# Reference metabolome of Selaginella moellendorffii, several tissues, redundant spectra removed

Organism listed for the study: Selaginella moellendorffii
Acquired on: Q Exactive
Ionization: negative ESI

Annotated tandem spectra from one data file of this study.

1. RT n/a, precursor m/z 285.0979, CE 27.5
1. (59.014 50) (C2H3O2-)
2. (71.014 69) (C3H3O2-)
3. (85.029 32)
4. (89.024 32)
5. (95.050 25)
6. (101.024 40) (C4H5O3- loss of C9H12O4)
7. (113.024 30)
8. (123.045 1000) (C7H7O2- loss of C6H10O5)
9. (135.045 27)
10. (249.124 117)
11. (285.098 90) (C13H17O7- precursor)
-> Likely formula C13H18O7 ([M-H]-, ion C13H17O7-). Estimated probability 0.98.
Candidates for C13H18O7 [M-H]-, with the chance of each: OCC1OC(OCc2cccc(O)c2)C(O)C(O)C1O, p=0.04 | Gastrodin, OCc1ccc(OC2OC(CO)C(O)C(O)C2O)cc1, p=0.04 | OCc1cccc(OC2C(O)OC(CO)C(O)C2O)c1, p=0.03 | other, p=0.89

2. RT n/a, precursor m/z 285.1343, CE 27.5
1. (59.014 249) (C2H3O2-)
2. (153.128 402) (C10H17O- loss of C4H4O5)
3. (163.113 333) (C11H15O- loss of C3H6O5)
4. (181.123 937) (C11H17O2- loss of C3H4O4)
5. (197.118 54) (C11H17O3- loss of C3H4O3)
6. (199.134 425) (C11H19O3- loss of C3H2O3)
7. (225.113 520) (C12H17O4- loss of C2H4O2)
8. (243.124 1000) (C12H19O5- loss of C2H2O)
9. (285.133 332) (C14H21O6- precursor)
-> The ion is C14H21O6-. Estimated probability 0.99.

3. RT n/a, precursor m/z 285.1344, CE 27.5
1. (59.014 333) (C2H3O2-)
2. (69.035 21)
3. (153.128 289) (C10H17O- loss of C4H4O5)
4. (158.928 21)
5. (163.113 322) (C11H15O- loss of C3H6O5)
6. (181.123 1000) (C11H17O2- loss of C3H4O4)
7. (197.119 93) (C11H17O3- loss of C3H4O3)
8. (199.134 352) (C11H19O3- loss of C3H2O3)
9. (223.134 26)
10. (225.113 586) (C12H17O4- loss of C2H4O2)
11. (241.144 24)
12. (243.099 39)
13. (243.124 920) (C12H19O5- loss of C2H2O)
14. (285.133 281) (C14H21O6- precursor)
-> The ion is C14H21O6-. Estimated probability 1.00.

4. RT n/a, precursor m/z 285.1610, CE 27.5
1. (71.061 7) (C3H7N2-)
2. (124.881 8)
3. (184.113 14) (C13H14N- loss of C4H7NO2)
4. (198.131 10)
5. (200.145 19) (C14H18N- loss of C3H3NO2)
6. (213.140 73) (C14H17N2- loss of C3H4O2)
7. (285.161 1000) (C17H21N2O2- precursor)
-> The ion is C17H21N2O2-. Estimated probability 0.94.

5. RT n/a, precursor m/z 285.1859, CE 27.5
1. (215.144 5)
2. (241.160 128) (C17H21O- loss of C2H4O)
3. (267.174 7)
4. (285.186 1000) (C19H25O2- precursor)
-> Likely formula C19H26O2 ([M-H]-, ion C19H25O2-). Estimated probability 0.91.

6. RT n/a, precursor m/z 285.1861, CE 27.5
1. (56.894 11)
2. (59.014 20) (C2H3O2-)
3. (78.959 20)
4. (85.066 147) (C5H9O-)
5. (109.899 13)
6. (185.096 14)
7. (187.112 55)
8. (196.148 11)
9. (199.113 93) (C14H15O- loss of C5H10O)
10. (215.145 182) (C15H19O- loss of C4H6O)
11. (247.134 21)
12. (285.185 1000) (C19H25O2- precursor)
-> The ion is C19H25O2-. Estimated probability 0.98.

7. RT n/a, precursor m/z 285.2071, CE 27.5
1. (69.998 18)
2. (78.959 132)
3. (125.097 23) (C8H13O- loss of C8H16O3)
4. (127.113 25) (C8H15O- loss of C8H14O3)
5. (155.108 106) (C9H15O2- loss of C7H14O2)
6. (157.087 403) (C8H13O3- loss of C8H16O)
7. (183.102 31) (C10H15O3- loss of C6H14O)
8. (249.188 20)
9. (267.196 28) (C16H27O3- loss of H2O)
10. (285.207 1000) (C16H29O4- precursor)
-> The ion is C16H29O4-. Likely class: Fatty Acyls. Estimated probability 0.99.

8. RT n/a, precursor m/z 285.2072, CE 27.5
1. (99.081 48) (C6H11O- loss of C10H18O3)
2. (185.118 15)
3. (211.207 47) (C14H27O- loss of C2H2O3)
4. (239.202 617) (C15H27O2- loss of CH2O2)
5. (267.197 24)
6. (285.208 1000) (C16H29O4- precursor)
-> The ion is C16H29O4-. Estimated probability 1.00.

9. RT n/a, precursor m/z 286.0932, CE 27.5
1. (58.030 85) (C2H4NO-)
2. (71.014 155) (C3H3O2-)
3. (88.040 1000) (C3H6NO2- loss of C9H10O5)
4. (109.066 265) (C7H9O- loss of C5H7NO6)
5. (114.019 30)
6. (114.056 22)
7. (115.003 329) (C4H3O4- loss of C8H13NO3)
8. (126.092 202) (C7H12NO- loss of C5H4O6)
9. (127.076 359) (C7H11O2- loss of C5H5NO5)
10. (132.030 879) (C4H6NO4- loss of C8H10O3)
11. (170.082 492) (C8H12NO3- loss of C4H4O4)
12. (171.066 167) (C8H11O4- loss of C4H5NO3)
13. (242.103 29)
14. (268.082 104)
15. (286.093 776) (C12H16NO7- precursor)
-> Likely formula C12H17NO7 ([M-H]-, ion C12H16NO7-). Likely class: Carboxylic acids and derivatives. Estimated probability 1.00.

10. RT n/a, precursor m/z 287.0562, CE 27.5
1. (59.014 21)
2. (111.010 19)
3. (111.045 36)
4. (143.051 23)
5. (156.058 86) (C11H8O-•)
6. (158.061 27)
7. (171.045 114) (C11H7O2- loss of C4H4O4)
8. (172.053 160) (C11H8O2-•)
9. (183.044 26)
10. (184.053 499) (C12H8O2-•)
11. (187.088 94)
12. (199.040 106) (C12H7O3- loss of C3H4O3)
13. (200.048 496) (C12H8O3-•)
14. (202.112 145)
15. (228.043 582) (C13H8O4-•)
16. (243.066 76)
17. (272.033 644) (C14H8O6-•)
18. (287.056 1000) (C15H11O6- precursor)
-> Likely formula C15H12O6 ([M-H]-, ion C15H11O6-). Estimated probability 0.98.

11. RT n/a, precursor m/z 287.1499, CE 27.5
1. (59.014 1000) (C2H3O2-)
2. (72.993 45) (C2HO3-)
3. (154.999 24)
4. (155.108 20)
5. (209.118 109) (C12H17O3- loss of C2H6O3)
6. (227.129 126) (C12H19O4- loss of C2H4O2)
7. (245.139 100) (C12H21O5- loss of C2H2O)
8. (287.149 20) (C14H23O6- precursor)
-> The ion is C14H23O6-. Estimated probability 1.00.

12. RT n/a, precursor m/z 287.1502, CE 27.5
1. (59.014 127) (C2H3O2-)
2. (165.129 172) (C11H17O- loss of C3H6O5)
3. (183.139 1000) (C11H19O2- loss of C3H4O4)
4. (199.134 197) (C11H19O3- loss of C3H4O3)
5. (227.129 284) (C12H19O4- loss of C2H4O2)
6. (245.139 759) (C12H21O5- loss of C2H2O)
7. (287.150 252) (C14H23O6- precursor)
-> The ion is C14H23O6-. Likely class: Fatty Acyls. Estimated probability 1.00.
